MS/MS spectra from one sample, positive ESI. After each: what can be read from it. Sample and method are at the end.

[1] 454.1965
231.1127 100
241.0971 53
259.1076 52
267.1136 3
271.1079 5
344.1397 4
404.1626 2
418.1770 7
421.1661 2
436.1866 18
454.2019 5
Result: Ion C24H28N3O6+; neutral C24H27N3O6, RDBE 13; structure open. Observed at 500 s.
Peak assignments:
- 231.1127: C13H15N2O2+
- 241.0971: C14H13N2O2+
- 259.1076: C14H15N2O3+ (C10H13NO3 lost)
- 271.1079: C15H15N2O3+ (C9H13NO3 lost)
- 418.1770: C24H24N3O4+ (2 H2O lost)
- 436.1866: C24H26N3O5+ (H2O lost)
- 454.2019: C24H28N3O6+ (precursor)

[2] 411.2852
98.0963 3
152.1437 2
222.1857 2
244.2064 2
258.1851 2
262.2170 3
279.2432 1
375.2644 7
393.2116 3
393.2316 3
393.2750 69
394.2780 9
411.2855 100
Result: Likely formula C22H38N2O5 ([M+H]+, ion C22H39N2O5+). (p = 0.93). Observed at 547 s.
Peak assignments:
- 262.2170: C17H28NO+ (C5H11NO4 lost)
- 375.2644: C22H35N2O3+ (2 H2O lost)
- 393.2750: C22H37N2O4+ (H2O lost)
- 411.2855: C22H39N2O5+ (precursor)

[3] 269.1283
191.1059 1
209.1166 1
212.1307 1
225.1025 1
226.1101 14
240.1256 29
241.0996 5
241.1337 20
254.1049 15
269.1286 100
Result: Likely formula C16H16N2O2 ([M+H]+, ion C16H17N2O2+). (p = 0.84). Observed at 445 s.
Peak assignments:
- 226.1101: C14H14N2O+•
- 240.1256: C15H16N2O+•
- 241.1337: C15H17N2O+ (CO lost)
- 254.1049: C15H14N2O2+•
- 269.1286: C16H17N2O2+ (precursor)

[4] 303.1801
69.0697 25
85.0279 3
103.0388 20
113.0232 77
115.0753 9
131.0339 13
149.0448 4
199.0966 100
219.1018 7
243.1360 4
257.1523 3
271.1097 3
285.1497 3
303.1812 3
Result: Likely formula C15H26O6 ([M+H]+, ion C15H27O6+). (p = 0.92). Observed at 625 s.
Possible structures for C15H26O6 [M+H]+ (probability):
- bis(2-hydroxypentyl) 2-methylidenebutanedioate, C=C(CC(=O)OCC(O)CCC)C(=O)OCC(O)CCC 0.15
- bis(2-hydroxy-3-methylbutyl) 2-methylidenebutanedioate, C=C(CC(=O)OCC(O)C(C)C)C(=O)OCC(O)C(C)C 0.06
- C=C(CC(=O)OCC(C)(C)CO)C(=O)OCC(C)(C)CO (in silico) 0.03
- other 0.76
Peak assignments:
- 69.0697: C5H9+
- 103.0388: C4H7O3+
- 113.0232: C5H5O3+ (C10H22O3 lost)
- 115.0753: C6H11O2+ (C9H16O4 lost)
- 131.0339: C5H7O4+ (C10H20O2 lost)
- 149.0448: C5H9O5+ (C10H18O lost)
- 199.0966: C10H15O4+ (C5H12O2 lost)
- 219.1018: C13H15O3+ (C2H12O3 lost)
- 303.1812: C15H27O6+ (precursor)

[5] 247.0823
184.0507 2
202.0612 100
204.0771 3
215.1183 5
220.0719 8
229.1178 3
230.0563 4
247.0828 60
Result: Likely formula C11H10N4O3 ([M+H]+, ion C11H11N4O3+). (p = 0.88). Observed at 355 s.
Peak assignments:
- 202.0612: C10H8N3O2+ (CH3NO lost)
- 220.0719: C10H10N3O3+ (HCN lost)
- 247.0828: C11H11N4O3+ (precursor)

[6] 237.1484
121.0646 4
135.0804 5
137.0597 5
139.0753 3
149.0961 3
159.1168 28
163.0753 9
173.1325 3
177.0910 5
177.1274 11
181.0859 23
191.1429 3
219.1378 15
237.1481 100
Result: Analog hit: Zerumbone epoxide | CC1=CCCC2(C)OC2CC(C)(C)C=CC1=O | [M+H]+ | delta +1.9793 | +O -CH2. So [M+H]+ of C14H20O3. The scaffold is a hypothesis. Observed at 606 s.
Peak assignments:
- 121.0646: C8H9O+ (C6H12O2 lost)
- 135.0804: C9H11O+ (C5H10O2 lost)
- 137.0597: C8H9O2+ (C6H12O lost)
- 139.0753: C8H11O2+ (C6H10O lost)
- 149.0961: C10H13O+ (C4H8O2 lost)
- 159.1168: C12H15+ (C2H6O3 lost)
- 163.0753: C10H11O2+ (C4H10O lost)
- 173.1325: C13H17+ (CH2O2 + H2O lost)
- 177.0910: C11H13O2+ (C3H8O lost)
- 177.1274: C12H17O+ (C2H4O2 lost)
- 181.0859: C10H13O3+ (C4H8 lost)
- 191.1429: C13H19O+ (CH2O2 lost)
- 219.1378: C14H19O2+ (H2O lost)
- 237.1481: C14H21O3+ (precursor)

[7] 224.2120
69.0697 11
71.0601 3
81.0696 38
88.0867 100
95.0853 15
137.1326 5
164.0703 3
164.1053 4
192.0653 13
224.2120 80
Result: Likely formula C13H25N3 ([M+H]+, ion C13H26N3+). (p = 0.93). Observed at 582 s.
Peak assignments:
- 69.0697: C5H9+ (C8H17N3 lost)
- 81.0696: C6H9+ (C7H17N3 lost)
- 88.0867: C3H10N3+ (C10H16 lost)
- 95.0853: C7H11+ (C6H15N3 lost)
- 137.1326: C10H17+ (C3H9N3 lost)
- 224.2120: C13H26N3+ (precursor)

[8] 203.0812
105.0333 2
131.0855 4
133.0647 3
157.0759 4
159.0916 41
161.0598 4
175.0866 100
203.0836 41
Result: The ion is C11H11N2O2+. (p = 1.00). Observed at 522 s.
Peak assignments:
- 159.0916: C10H11N2+ (CO2 lost)
- 175.0866: C10H11N2O+ (CO lost)
- 203.0836: C11H11N2O2+ (precursor)

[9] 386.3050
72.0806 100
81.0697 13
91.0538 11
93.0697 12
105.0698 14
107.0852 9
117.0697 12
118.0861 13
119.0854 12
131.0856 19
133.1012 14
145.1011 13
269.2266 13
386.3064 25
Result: The ion is C25H40NO2+. (p = 0.96). Observed at 705 s.
Peak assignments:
- 72.0806: C4H10N+
- 81.0697: C6H9+
- 91.0538: C7H7+
- 93.0697: C7H9+
- 105.0698: C8H9+
- 107.0852: C8H11+
- 117.0697: C9H9+
- 118.0861: C5H12NO2+
- 119.0854: C9H11+
- 131.0856: C10H11+
- 133.1012: C10H13+
- 145.1011: C11H13+
- 269.2266: C20H29+ (C5H11NO2 lost)
- 386.3064: C25H40NO2+ (precursor)

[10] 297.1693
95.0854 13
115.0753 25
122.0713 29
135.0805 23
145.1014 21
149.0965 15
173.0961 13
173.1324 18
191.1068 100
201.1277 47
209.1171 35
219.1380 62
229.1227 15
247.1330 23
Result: Tentative composition C16H25O5+. (p = 0.77). Observed at 670 s.
Peak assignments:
- 95.0854: C7H11+
- 115.0753: C6H11O2+ (C10H14O3 lost)
- 135.0805: C9H11O+ (C7H14O4 lost)
- 145.1014: C11H13+ (C5H12O5 lost)
- 149.0965: C10H13O+ (C6H12O4 lost)
- 173.1324: C13H17+ (C3H8O5 lost)
- 191.1068: C12H15O2+ (C4H10O3 lost)
- 201.1277: C14H17O+ (C2H8O4 lost)
- 209.1171: C12H17O3+ (C4H8O2 lost)
- 219.1380: C14H19O2+ (C2H6O3 lost)
- 229.1227: C15H17O2+ (CH8O3 lost)
- 247.1330: C15H19O3+ (CH6O2 lost)

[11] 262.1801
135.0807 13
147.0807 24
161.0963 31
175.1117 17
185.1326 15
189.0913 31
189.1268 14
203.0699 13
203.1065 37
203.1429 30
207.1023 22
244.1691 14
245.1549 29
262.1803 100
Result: Tentative composition C16H24NO2+. (p = 0.89). Observed at 743 s.
Peak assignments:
- 135.0807: C9H11O+ (C7H13NO lost)
- 147.0807: C10H11O+ (C6H13NO lost)
- 161.0963: C11H13O+ (C5H11NO lost)
- 175.1117: C12H15O+ (C4H9NO lost)
- 185.1326: C14H17+ (C2H7NO2 lost)
- 189.0913: C12H13O2+ (C4H11N lost)
- 189.1268: C13H17O+ (C3H7NO lost)
- 203.1065: C13H15O2+ (C3H9N lost)
- 203.1429: C14H19O+ (C2H5NO lost)
- 244.1691: C16H22NO+ (H2O lost)
- 262.1803: C16H24NO2+ (precursor)

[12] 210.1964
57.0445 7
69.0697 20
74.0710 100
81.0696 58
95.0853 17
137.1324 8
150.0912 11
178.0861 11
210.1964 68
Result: Likely formula C12H23N3 ([M+H]+, ion C12H24N3+). (p = 0.98). Observed at 560 s.
Possible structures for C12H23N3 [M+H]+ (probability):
- CC(C)=CCCC(C)=CCN(C)C(=N)N (in silico) 0.21
- other 0.79
Peak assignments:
- 57.0445: C2H5N2+ (C10H19N lost)
- 69.0697: C5H9+ (C7H15N3 lost)
- 81.0696: C6H9+ (C6H15N3 lost)
- 95.0853: C7H11+ (C5H13N3 lost)
- 137.1324: C10H17+ (C2H7N3 lost)
- 210.1964: C12H24N3+ (precursor)

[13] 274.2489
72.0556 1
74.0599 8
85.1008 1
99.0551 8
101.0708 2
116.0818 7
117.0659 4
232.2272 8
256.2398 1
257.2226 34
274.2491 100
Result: Likely formula C14H31N3O2 ([M+H]+, ion C14H32N3O2+). (p = 1.00). Observed at 729 s.
Possible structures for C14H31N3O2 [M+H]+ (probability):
- 2-(3-decoxy-2-hydroxypropyl)guanidine, CCCCCCCCCCOCC(O)CN=C(N)N 0.48
- other 0.52
Peak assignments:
- 74.0599: C3H8NO+
- 99.0551: C4H7N2O+ (C10H25NO lost)
- 101.0708: C4H9N2O+ (C10H23NO lost)
- 116.0818: C4H10N3O+ (C10H22O lost)
- 117.0659: C4H9N2O2+ (C10H23N lost)
- 232.2272: C13H30NO2+ (CH2N2 lost)
- 257.2226: C14H29N2O2+ (NH3 lost)
- 274.2491: C14H32N3O2+ (precursor)

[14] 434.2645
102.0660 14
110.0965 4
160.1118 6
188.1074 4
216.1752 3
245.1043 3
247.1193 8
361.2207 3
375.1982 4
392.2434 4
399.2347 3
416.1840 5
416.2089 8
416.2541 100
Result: The ion is C23H36N3O5+. (p = 0.95). Observed at 558 s.
Peak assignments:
- 102.0660: C3H8N3O+
- 160.1118: C11H14N+
- 416.2541: C23H34N3O4+ (H2O lost)

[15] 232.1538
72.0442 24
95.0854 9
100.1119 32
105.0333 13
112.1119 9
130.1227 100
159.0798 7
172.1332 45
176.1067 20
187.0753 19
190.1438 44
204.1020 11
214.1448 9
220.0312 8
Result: The ion is C11H22NO4+. Class: Carboxylic acids and derivatives. (p = 0.99). Observed at 478 s.
Peak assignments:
- 72.0442: C3H6NO+ (C8H16O3 lost)
- 95.0854: C7H11+ (C4H11NO4 lost)
- 100.1119: C6H14N+ (C5H8O4 lost)
- 105.0333: C7H5O+ (C4H17NO3 lost)
- 112.1119: C7H14N+ (C4H8O4 lost)
- 130.1227: C7H16NO+ (C4H6O3 lost)
- 172.1332: C9H18NO2+ (C2H4O2 lost)
- 190.1438: C9H20NO3+ (C2H2O lost)

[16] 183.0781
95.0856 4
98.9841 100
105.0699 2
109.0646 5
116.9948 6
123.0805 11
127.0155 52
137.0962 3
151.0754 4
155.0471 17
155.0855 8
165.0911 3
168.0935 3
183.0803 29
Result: The ion is C11H12NaO+. This ion alone may not settle the call. (p = 0.98). Observed at 481 s.
Peak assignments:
- 109.0646: C7H9O+ (C4H3Na lost)
- 123.0805: C8H11O+ (C3HNa lost)
- 127.0155: C7H4NaO+ (C4H8 lost)
- 155.0471: C9H8NaO+ (C2H4 lost)

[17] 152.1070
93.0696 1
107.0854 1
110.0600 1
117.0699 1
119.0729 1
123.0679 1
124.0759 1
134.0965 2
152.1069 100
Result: Likely formula C9H13NO ([M+H]+, ion C9H14NO+). Class: Pyridines and derivatives. (p = 0.86). Observed at 449 s.
Peak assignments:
- 93.0696: C7H9+ (C2H5NO lost)
- 107.0854: C8H11+ (CH3NO lost)
- 110.0600: C6H8NO+ (C3H6 lost)
- 117.0699: C9H9+ (H2O + NH3 lost)
- 119.0729: C8H9N+•
- 123.0679: C7H9NO+•
- 124.0759: C7H10NO+ (C2H4 lost)
- 134.0965: C9H12N+ (H2O lost)
- 152.1069: C9H14NO+ (precursor)

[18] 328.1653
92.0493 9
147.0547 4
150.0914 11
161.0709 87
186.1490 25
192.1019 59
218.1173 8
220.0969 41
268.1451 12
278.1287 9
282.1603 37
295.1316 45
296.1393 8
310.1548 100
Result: Likely formula C18H21N3O3 ([M+H]+, ion C18H22N3O3+). (p = 0.95). Observed at 662 s.
Peak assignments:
- 92.0493: C6H6N+
- 147.0547: C8H7N2O+ (C10H15NO2 lost)
- 150.0914: C9H12NO+ (C9H10N2O2 lost)
- 161.0709: C9H9N2O+ (C9H13NO2 lost)
- 192.1019: C11H14NO2+ (C7H8N2O lost)
- 218.1173: C13H16NO2+ (C5H6N2O lost)
- 220.0969: C12H14NO3+ (C6H8N2 lost)
- 268.1451: C16H18N3O+ (C2H4O2 lost)
- 278.1287: C17H16N3O+ (CH6O2 lost)
- 282.1603: C17H20N3O+ (CH2O2 lost)
- 295.1316: C17H17N3O2+•
- 296.1393: C17H18N3O2+ (CH4O lost)
- 310.1548: C18H20N3O2+ (H2O lost)

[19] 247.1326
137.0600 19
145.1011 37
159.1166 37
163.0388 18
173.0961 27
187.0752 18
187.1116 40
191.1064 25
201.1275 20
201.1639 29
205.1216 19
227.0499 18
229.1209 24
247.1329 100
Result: The ion is C15H19O3+. (p = 1.00). Observed at 721 s.
Peak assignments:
- 137.0600: C8H9O2+ (C7H10O lost)
- 145.1011: C11H13+ (C4H6O3 lost)
- 159.1166: C12H15+ (C3H4O3 lost)
- 163.0388: C9H7O3+ (C6H12 lost)
- 173.0961: C12H13O+ (C3H6O2 lost)
- 187.0752: C12H11O2+ (C3H8O lost)
- 187.1116: C13H15O+ (C2H4O2 lost)
- 191.1064: C12H15O2+ (C3H4O lost)
- 201.1275: C14H17O+ (CH2O2 lost)
- 205.1216: C13H17O2+ (C2H2O lost)
- 247.1329: C15H19O3+ (precursor)

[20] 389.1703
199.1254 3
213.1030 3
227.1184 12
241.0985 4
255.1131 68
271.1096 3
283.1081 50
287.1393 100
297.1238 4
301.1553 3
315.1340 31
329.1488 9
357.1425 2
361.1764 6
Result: Likely formula C20H24N2O6 ([M+H]+, ion C20H25N2O6+). (p = 0.89). Observed at 743 s.
Peak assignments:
- 227.1184: C14H15N2O+ (C6H10O5 lost)
- 255.1131: C15H15N2O2+ (C5H10O4 lost)
- 283.1081: C16H15N2O3+ (C4H10O3 lost)
- 287.1393: C16H19N2O3+ (C4H6O3 lost)
- 315.1340: C17H19N2O4+ (C3H6O2 lost)
- 329.1488: C18H21N2O4+ (C2H4O2 lost)
- 361.1764: C19H25N2O5+ (CO lost)

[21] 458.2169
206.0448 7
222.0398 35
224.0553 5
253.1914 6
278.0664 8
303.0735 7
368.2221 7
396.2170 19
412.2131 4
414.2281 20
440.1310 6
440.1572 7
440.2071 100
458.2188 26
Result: Likely formula C25H31NO7 ([M+H]+, ion C25H32NO7+). (p = 0.76). Observed at 709 s.
Possible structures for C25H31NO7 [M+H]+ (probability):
- Thallusin, CC1(C)CCCC2(C)C1CCC1(C)OC(C(=O)O)=C(c3ccc(C(=O)O)nc3C(=O)O)CC12 0.34
- other 0.66
Peak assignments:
- 206.0448: C10H8NO4+
- 222.0398: C10H8NO5+
- 224.0553: C10H10NO5+
- 278.0664: C13H12NO6+ (C12H20O lost)
- 368.2221: C23H30NO3+ (C2H2O4 lost)
- 396.2170: C24H30NO4+ (CH2O3 lost)
- 414.2281: C24H32NO5+ (CO2 lost)
- 440.2071: C25H30NO6+ (H2O lost)
- 458.2188: C25H32NO7+ (precursor)

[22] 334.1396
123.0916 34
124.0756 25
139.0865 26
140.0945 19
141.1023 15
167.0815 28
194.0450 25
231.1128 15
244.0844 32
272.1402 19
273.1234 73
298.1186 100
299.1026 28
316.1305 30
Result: Tentative composition C16H20N3O5+. (p = 0.77). Observed at 374 s.
Peak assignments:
- 123.0916: C7H11N2+
- 124.0756: C7H10NO+
- 139.0865: C7H11N2O+ (C9H9NO4 lost)
- 141.1023: C7H13N2O+ (C9H7NO4 lost)
- 167.0815: C8H11N2O2+ (C8H9NO3 lost)
- 194.0450: C9H8NO4+ (C7H12N2O lost)
- 231.1128: C13H15N2O2+ (C3H5NO3 lost)
- 244.0844: C13H12N2O3+•
- 273.1234: C15H17N2O3+ (CH3NO2 lost)
- 298.1186: C16H16N3O3+ (2 H2O lost)
- 299.1026: C16H15N2O4+ (H2O + NH3 lost)

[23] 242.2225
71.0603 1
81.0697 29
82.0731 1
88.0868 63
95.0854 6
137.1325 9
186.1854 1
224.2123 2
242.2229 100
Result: Tentative composition C13H28N3O+. (p = 0.78). Observed at 350 s.
Peak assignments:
- 81.0697: C6H9+ (C7H19N3O lost)
- 88.0868: C3H10N3+ (C10H18O lost)
- 95.0854: C7H11+ (C6H17N3O lost)
- 137.1325: C10H17+ (C3H11N3O lost)
- 242.2229: C13H28N3O+ (precursor)

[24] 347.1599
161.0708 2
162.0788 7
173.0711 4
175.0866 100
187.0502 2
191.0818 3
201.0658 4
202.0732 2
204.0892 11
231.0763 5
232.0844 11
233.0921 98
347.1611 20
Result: Likely formula C18H22N2O5 ([M+H]+, ion C18H23N2O5+). (p = 0.76). Observed at 412 s.
Peak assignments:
- 173.0711: C10H9N2O+ (C8H14O4 lost)
- 175.0866: C10H11N2O+ (C8H12O4 lost)
- 204.0892: C11H12N2O2+•
- 231.0763: C12H11N2O3+ (C6H12O2 lost)
- 232.0844: C12H12N2O3+•
- 233.0921: C12H13N2O3+ (C6H10O2 lost)
- 347.1611: C18H23N2O5+ (precursor)

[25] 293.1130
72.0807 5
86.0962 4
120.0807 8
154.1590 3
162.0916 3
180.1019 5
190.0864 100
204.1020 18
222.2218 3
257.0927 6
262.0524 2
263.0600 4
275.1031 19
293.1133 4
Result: Likely formula C14H16N2O5 ([M+H]+, ion C14H17N2O5+). (p = 0.74). Observed at 410 s.
Peak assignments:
- 72.0807: C4H10N+
- 86.0962: C5H12N+
- 120.0807: C8H10N+ (C6H7NO5 lost)
- 180.1019: C10H14NO2+ (C4H3NO3 lost)
- 190.0864: C11H12NO2+ (C3H5NO3 lost)
- 204.1020: C12H14NO2+ (C2H3NO3 lost)
- 257.0927: C14H13N2O3+ (2 H2O lost)
- 275.1031: C14H15N2O4+ (H2O lost)
- 293.1133: C14H17N2O5+ (precursor)

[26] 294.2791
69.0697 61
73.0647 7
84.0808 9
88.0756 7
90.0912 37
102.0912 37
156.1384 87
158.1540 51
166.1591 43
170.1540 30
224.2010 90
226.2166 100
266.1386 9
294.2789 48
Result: The ion is C19H36NO+. (p = 0.96). Observed at 539 s.
Peak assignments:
- 69.0697: C5H9+
- 73.0647: C4H9O+
- 84.0808: C5H10N+
- 88.0756: C4H10NO+
- 90.0912: C4H12NO+
- 102.0912: C5H12NO+ (C14H24 lost)
- 156.1384: C9H18NO+ (C10H18 lost)
- 158.1540: C9H20NO+ (C10H16 lost)
- 166.1591: C11H20N+ (C8H16O lost)
- 170.1540: C10H20NO+ (C9H16 lost)
- 224.2010: C14H26NO+ (C5H10 lost)
- 226.2166: C14H28NO+ (C5H8 lost)
- 294.2789: C19H36NO+ (precursor)

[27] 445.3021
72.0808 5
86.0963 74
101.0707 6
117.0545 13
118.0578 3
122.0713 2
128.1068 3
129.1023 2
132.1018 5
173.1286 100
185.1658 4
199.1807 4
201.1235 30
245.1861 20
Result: Likely formula C21H40N4O6 ([M+H]+, ion C21H41N4O6+). (p = 0.97). Observed at 455 s.
Peak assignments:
- 72.0808: C4H10N+
- 86.0963: C5H12N+
- 101.0707: C4H9N2O+
- 117.0545: C5H9O3+
- 132.1018: C6H14NO2+
- 173.1286: C8H17N2O2+
- 201.1235: C9H17N2O3+
- 245.1861: C12H25N2O3+

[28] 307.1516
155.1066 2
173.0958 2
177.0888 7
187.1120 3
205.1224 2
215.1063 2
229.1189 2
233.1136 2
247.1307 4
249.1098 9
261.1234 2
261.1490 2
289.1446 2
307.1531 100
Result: Likely formula C15H24O5 ([M+Na]+, ion C15H24NaO5+). (p = 1.00). Observed at 577 s.
Possible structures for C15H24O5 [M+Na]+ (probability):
- Dihydroartemisinin, CC1CCC2C(C)C(O)OC3OC4(C)CCC1C32OO4 0.16
- CCC12OC3(O)C(C)C(OC(C(C)C=O)(O1)C3C)C2C 0.04
- CC1CCC2C(C)C(O)OC3OC4(C)OC32C1CC4O 0.03
- other 0.77
Peak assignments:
- 155.1066: C9H15O2+ (C6H9NaO3 lost)
- 173.0958: C12H13O+ (C3H11NaO4 lost)
- 177.0888: C9H14NaO2+ (C6H10O3 lost)
- 187.1120: C13H15O+ (C2H9NaO4 lost)
- 205.1224: C13H17O2+ (C2H7NaO3 lost)
- 215.1063: C14H15O2+ (CH9NaO3 lost)
- 229.1189: C13H18NaO2+ (C2H6O3 lost)
- 247.1307: C13H20NaO3+ (C2H4O2 lost)
- 249.1098: C12H18NaO4+ (C3H6O lost)
- 307.1531: C15H24NaO5+ (precursor)

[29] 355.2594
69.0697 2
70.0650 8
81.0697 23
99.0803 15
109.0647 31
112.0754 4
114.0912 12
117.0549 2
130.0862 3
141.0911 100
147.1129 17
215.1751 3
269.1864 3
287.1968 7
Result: Likely formula C19H34N2O4 ([M+H]+, ion C19H35N2O4+). (p = 0.96). Observed at 406 s.
Peak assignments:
- 70.0650: C4H8N+
- 81.0697: C6H9+
- 99.0803: C6H11O+
- 109.0647: C7H9O+
- 112.0754: C6H10NO+
- 114.0912: C6H12NO+
- 141.0911: C8H13O2+
- 147.1129: C6H15N2O2+
- 287.1968: C14H27N2O4+ (C5H8 lost)

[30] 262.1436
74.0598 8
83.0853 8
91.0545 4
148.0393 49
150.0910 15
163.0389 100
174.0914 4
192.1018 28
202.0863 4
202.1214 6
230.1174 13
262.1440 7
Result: The ion is C15H20NO3+. Class: Benzene and substituted derivatives. (p = 1.00). Observed at 683 s.
Peak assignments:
- 74.0598: C3H8NO+ (C12H12O2 lost)
- 83.0853: C6H11+ (C9H9NO3 lost)
- 91.0545: C7H7+ (C8H13NO3 lost)
- 148.0393: C8H6NO2+ (C7H14O lost)
- 150.0910: C9H12NO+ (C6H8O2 lost)
- 163.0389: C9H7O3+ (C6H13N lost)
- 192.1018: C11H14NO2+ (C4H6O lost)
- 230.1174: C14H16NO2+ (CH4O lost)
- 262.1440: C15H20NO3+ (precursor)

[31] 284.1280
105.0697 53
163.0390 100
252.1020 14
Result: Likely formula C17H17NO3 ([M+H]+, ion C17H18NO3+). Class: Benzene and substituted derivatives. (p = 1.00). Observed at 733 s.
Possible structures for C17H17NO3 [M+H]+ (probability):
- methyl 2-(2-phenylethylcarbamoyl)benzoate, COC(=O)c1ccccc1C(=O)NCCc1ccccc1 0.30
- 3-(3,4-dihydroxyphenyl)-N-(2-phenylethyl)prop-2-enamide, O=C(C=Cc1ccc(O)c(O)c1)NCCc1ccccc1 0.04
- methyl 4-(2-phenylethylcarbamoyl)benzoate, COC(=O)c1ccc(C(=O)NCCc2ccccc2)cc1 0.04
- other 0.62
Peak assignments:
- 105.0697: C8H9+ (C9H9NO3 lost)
- 163.0390: C9H7O3+ (C8H11N lost)
- 252.1020: C16H14NO2+ (CH4O lost)

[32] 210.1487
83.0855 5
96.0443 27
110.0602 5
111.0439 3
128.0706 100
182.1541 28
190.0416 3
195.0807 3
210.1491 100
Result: The ion is C12H20NO2+. (p = 1.00). Observed at 742 s.
Peak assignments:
- 83.0855: C6H11+ (C6H9NO2 lost)
- 96.0443: C5H6NO+ (C7H14O lost)
- 110.0602: C6H8NO+ (C6H12O lost)
- 128.0706: C6H10NO2+ (C6H10 lost)
- 182.1541: C11H20NO+ (CO lost)
- 210.1491: C12H20NO2+ (precursor)

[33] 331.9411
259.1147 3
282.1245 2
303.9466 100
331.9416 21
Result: Unknown. Observed at 347 s.

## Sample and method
Source given for the study: environmental samples
Acquired on: Q Exactive
Preparation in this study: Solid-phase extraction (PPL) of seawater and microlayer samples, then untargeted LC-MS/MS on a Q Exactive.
Setting: seaspray mesocosm
Extract: solid-phase extraction (PPL)
Material: total organic matter
Project: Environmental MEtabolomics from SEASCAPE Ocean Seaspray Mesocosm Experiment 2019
